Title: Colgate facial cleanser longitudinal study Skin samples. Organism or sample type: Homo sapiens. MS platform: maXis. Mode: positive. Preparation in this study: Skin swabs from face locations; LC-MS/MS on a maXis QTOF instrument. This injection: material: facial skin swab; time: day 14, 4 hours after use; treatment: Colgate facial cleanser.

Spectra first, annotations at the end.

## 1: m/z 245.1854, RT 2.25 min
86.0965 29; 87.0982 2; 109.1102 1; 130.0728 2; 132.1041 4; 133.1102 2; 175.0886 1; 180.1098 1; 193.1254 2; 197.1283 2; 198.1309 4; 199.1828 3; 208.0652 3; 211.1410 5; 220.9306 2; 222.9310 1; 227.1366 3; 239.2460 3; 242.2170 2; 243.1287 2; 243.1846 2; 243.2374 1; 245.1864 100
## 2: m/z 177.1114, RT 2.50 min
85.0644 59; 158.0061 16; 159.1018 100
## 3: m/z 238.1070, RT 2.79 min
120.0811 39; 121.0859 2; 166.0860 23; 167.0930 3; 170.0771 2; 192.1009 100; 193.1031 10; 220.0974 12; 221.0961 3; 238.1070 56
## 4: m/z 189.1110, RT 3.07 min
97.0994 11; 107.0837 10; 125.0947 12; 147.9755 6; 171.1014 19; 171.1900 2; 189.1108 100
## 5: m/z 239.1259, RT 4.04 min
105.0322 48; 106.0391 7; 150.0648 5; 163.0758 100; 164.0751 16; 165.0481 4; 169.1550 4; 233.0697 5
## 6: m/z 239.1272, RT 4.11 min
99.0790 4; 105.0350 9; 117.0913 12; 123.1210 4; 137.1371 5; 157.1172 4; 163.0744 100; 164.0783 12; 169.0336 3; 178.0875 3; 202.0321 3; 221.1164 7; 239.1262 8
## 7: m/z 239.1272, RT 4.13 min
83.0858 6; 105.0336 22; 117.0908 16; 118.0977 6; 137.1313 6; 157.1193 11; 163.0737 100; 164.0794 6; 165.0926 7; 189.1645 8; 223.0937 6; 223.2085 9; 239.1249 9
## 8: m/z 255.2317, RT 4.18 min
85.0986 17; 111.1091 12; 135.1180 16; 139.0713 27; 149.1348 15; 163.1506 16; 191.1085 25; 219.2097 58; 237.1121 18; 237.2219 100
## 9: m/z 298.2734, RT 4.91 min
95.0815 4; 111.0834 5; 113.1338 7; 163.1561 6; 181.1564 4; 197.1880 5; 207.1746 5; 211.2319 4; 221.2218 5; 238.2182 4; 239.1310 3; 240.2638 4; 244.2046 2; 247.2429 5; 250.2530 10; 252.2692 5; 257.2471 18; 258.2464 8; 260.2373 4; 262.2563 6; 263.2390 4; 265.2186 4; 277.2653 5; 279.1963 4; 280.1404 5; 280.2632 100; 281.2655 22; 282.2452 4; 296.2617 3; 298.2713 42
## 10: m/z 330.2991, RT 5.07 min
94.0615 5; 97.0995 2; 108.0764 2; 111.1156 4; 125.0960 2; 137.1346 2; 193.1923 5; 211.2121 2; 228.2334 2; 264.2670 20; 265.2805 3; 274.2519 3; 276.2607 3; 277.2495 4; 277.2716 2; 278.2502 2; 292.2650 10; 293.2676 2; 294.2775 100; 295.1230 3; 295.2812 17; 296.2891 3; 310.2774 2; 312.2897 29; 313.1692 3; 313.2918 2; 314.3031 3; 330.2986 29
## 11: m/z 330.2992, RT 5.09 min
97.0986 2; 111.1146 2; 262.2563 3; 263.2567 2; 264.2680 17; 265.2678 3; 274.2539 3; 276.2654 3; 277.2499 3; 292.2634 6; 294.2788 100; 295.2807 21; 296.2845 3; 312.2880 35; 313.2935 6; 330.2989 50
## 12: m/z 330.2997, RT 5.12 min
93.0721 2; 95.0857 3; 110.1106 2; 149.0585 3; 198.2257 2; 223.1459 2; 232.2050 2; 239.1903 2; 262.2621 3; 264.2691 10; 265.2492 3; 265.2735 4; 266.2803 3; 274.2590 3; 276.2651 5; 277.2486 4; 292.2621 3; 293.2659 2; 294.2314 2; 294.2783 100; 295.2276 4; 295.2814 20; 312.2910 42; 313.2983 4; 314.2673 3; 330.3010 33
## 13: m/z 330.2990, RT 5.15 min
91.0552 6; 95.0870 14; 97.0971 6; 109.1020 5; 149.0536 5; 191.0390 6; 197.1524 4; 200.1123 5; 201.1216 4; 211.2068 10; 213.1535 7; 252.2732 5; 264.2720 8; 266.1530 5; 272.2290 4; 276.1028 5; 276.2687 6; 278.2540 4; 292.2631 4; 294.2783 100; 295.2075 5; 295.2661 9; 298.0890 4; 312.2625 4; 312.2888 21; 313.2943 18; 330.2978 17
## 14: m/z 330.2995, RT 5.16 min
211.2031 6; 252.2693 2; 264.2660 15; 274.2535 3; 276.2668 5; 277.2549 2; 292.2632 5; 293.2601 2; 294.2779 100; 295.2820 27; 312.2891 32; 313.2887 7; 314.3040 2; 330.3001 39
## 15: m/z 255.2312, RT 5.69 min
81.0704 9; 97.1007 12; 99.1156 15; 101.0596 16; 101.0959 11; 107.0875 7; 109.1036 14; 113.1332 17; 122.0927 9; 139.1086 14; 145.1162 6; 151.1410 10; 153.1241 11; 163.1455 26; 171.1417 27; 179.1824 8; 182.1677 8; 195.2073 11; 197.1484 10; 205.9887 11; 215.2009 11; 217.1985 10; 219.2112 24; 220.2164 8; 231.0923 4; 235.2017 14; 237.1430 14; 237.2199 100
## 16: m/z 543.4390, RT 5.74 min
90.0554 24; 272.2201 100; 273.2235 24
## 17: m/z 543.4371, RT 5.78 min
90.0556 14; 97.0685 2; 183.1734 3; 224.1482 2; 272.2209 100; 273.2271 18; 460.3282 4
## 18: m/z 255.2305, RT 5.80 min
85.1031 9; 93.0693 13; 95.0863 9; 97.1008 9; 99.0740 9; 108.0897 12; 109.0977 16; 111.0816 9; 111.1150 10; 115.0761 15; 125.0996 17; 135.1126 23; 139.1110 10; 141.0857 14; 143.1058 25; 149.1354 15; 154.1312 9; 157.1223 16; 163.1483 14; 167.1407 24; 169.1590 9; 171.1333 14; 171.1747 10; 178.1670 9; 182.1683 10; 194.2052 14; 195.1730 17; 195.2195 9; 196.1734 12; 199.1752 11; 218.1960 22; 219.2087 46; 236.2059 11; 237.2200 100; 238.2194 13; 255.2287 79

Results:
1 (245.1854): Fragment formulas: 197.1283 C10H17N2O2+, 86.0965 C5H12N+. Ion C12H25N2O3+, likely [M+H]+ of C12H24N2O3; structure open. Likely class: Carboxylic acids and derivatives.
Chance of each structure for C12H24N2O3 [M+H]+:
  Leucylleucine, CC(C)CC(N)C(=O)NC(CC(C)C)C(=O)O 0.22
  H-Leu-Ile-OH, CCC(C)C(NC(=O)C(N)CC(C)C)C(=O)O 0.08
  2-(2-aminohexanoylamino)-4-methylpentanoic acid, CCCCC(N)C(=O)NC(CC(C)C)C(=O)O 0.04
  H-Ile-Leu-OH, CCC(C)C(N)C(=O)NC(CC(C)C)C(=O)O 0.03
  other 0.63
2 (177.1114): Assigned ions: 159.1018 C8H15O3+, 85.0644 C5H9O+. Ion formula C8H17O4+; adduct and structure open. Possibly formed in the source.
3 (238.1070): Fragments: 220.0974 C12H14NO3+, 192.1009 C11H14NO2+, 166.0860 C9H12NO2+, 120.0811 C8H10N+. Ion formula C12H16NO4+; adduct and structure open. Likely class: Carboxylic acids and derivatives.
4 (189.1110): Fragments: 171.1014 C9H15O3+, 125.0947 C8H13O+. Ion formula C9H17O4+; adduct and structure open. Likely class: Fatty Acyls.
5 (239.1259): Ion C13H19O4+, likely [M+H]+ of C13H18O4; structure open.
Chance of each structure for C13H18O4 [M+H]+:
  1-(2-hydroxypropoxy)propan-2-yl benzoate, CC(O)COCC(C)OC(=O)c1ccccc1 0.30
  3-(3-hydroxypropoxy)propyl benzoate, O=C(OCCCOCCCO)c1ccccc1 0.12
  2-(2-hydroxypropoxy)propyl benzoate, CC(O)COC(C)COC(=O)c1ccccc1 0.06
  1-(1-hydroxypropan-2-yloxy)propan-2-yl benzoate, CC(CO)OCC(C)OC(=O)c1ccccc1 0.06
  2-(1-hydroxypropan-2-yloxy)propyl benzoate, CC(CO)OC(C)COC(=O)c1ccccc1 0.03
  other 0.43
6 (239.1272): Peaks explained: 163.0744 C10H11O2+, 117.0913 C6H13O2+. Ion C13H19O4+, likely [M+H]+ of C13H18O4; structure open. Likely class: Benzene and substituted derivatives.
Chance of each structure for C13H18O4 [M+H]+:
  1-(2-hydroxypropoxy)propan-2-yl benzoate, CC(O)COCC(C)OC(=O)c1ccccc1 0.30
  3-(3-hydroxypropoxy)propyl benzoate, O=C(OCCCOCCCO)c1ccccc1 0.12
  2-(2-hydroxypropoxy)propyl benzoate, CC(O)COC(C)COC(=O)c1ccccc1 0.06
  1-(1-hydroxypropan-2-yloxy)propan-2-yl benzoate, CC(CO)OCC(C)OC(=O)c1ccccc1 0.06
  2-(1-hydroxypropan-2-yloxy)propyl benzoate, CC(CO)OC(C)COC(=O)c1ccccc1 0.03
  other 0.43
7 (239.1272): Ion C13H19O4+, likely [M+H]+ of C13H18O4; structure open.
Chance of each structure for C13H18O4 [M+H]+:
  1-(2-hydroxypropoxy)propan-2-yl benzoate, CC(O)COCC(C)OC(=O)c1ccccc1 0.30
  3-(3-hydroxypropoxy)propyl benzoate, O=C(OCCCOCCCO)c1ccccc1 0.12
  2-(2-hydroxypropoxy)propyl benzoate, CC(O)COC(C)COC(=O)c1ccccc1 0.06
  1-(1-hydroxypropan-2-yloxy)propan-2-yl benzoate, CC(CO)OCC(C)OC(=O)c1ccccc1 0.06
  2-(1-hydroxypropan-2-yloxy)propyl benzoate, CC(CO)OC(C)COC(=O)c1ccccc1 0.03
  other 0.43
8 (255.2317): Ion C16H31O2+, likely [M+H]+ of C16H30O2; structure open.
9 (298.2734): Peaks explained: 280.2632 C18H34NO+, 257.2471 C16H33O2+, 250.2530 C17H32N+. Ion C18H36NO2+, likely [M+H]+ of C18H35NO2; structure open.
10 (330.2991): Ion C19H40NO3+, likely [M+H]+ of C19H39NO3; structure open.
11 (330.2992): Ion C19H40NO3+, likely [M+H]+ of C19H39NO3; structure open.
12 (330.2997): Ion C19H40NO3+, likely [M+H]+ of C19H39NO3; structure open.
13 (330.2990): Fragments: 312.2888 C19H38NO2+, 294.2783 C19H36NO+, 276.2687 C19H34N+. Ion formula C19H40NO3+; adduct and structure open.
14 (330.2995): Main product ions: 312.2891 C19H38NO2+, 294.2779 C19H36NO+, 264.2660 C18H34N+. Ion C19H40NO3+, likely [M+H]+ of C19H39NO3; structure open.
15 (255.2312): Ion C16H31O2+, likely [M+H]+ of C16H30O2; structure open.
16 (543.4390): Ion formula C30H59N2O6+; adduct and structure open. Likely class: Carboxylic acids and derivatives.
17 (543.4371): Fragments: 272.2209 C15H30NO3+, 90.0556 C3H8NO2+. Ion formula C30H59N2O6+; adduct and structure open. Likely class: Carboxylic acids and derivatives.
18 (255.2305): Ion formula C16H31O2+; adduct and structure open.
